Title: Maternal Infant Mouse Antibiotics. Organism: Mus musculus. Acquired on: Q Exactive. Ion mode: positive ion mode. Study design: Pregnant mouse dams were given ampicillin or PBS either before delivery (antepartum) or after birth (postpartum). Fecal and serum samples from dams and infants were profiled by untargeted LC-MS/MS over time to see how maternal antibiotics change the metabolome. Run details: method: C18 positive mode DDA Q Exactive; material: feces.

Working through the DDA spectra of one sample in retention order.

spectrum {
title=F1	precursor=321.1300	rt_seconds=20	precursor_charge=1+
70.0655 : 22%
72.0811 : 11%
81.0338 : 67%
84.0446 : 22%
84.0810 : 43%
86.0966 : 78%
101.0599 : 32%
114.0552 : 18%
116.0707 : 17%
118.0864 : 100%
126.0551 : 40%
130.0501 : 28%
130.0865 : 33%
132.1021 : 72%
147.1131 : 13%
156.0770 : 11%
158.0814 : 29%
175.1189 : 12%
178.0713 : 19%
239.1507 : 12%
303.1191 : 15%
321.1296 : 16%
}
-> Main product ions: 118.0864 C5H12NO2+, 86.0966 C5H12N+. C12H21N2O8+; most likely C12H20N2O8 as [M+H]+. No structure assigned. (p = 0.87)

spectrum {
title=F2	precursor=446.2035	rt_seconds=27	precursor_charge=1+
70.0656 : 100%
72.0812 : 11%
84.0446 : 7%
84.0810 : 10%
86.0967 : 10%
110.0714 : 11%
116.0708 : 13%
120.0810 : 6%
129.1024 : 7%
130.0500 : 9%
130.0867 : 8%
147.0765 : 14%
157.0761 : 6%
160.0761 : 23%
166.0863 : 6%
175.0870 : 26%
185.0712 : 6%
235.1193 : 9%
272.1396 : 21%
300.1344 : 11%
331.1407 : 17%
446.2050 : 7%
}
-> C21H28N5O6+; most likely C21H27N5O6 as [M+H]+. No structure assigned. (p = 0.98)

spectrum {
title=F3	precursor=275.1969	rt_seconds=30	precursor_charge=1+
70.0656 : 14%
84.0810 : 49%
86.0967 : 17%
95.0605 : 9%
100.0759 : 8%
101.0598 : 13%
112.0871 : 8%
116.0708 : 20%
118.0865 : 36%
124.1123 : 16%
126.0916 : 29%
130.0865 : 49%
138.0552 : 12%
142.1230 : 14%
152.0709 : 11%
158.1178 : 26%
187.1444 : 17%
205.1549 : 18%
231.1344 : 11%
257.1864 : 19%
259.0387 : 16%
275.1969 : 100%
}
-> Tentative composition C13H27N2O4+. (p = 0.70)
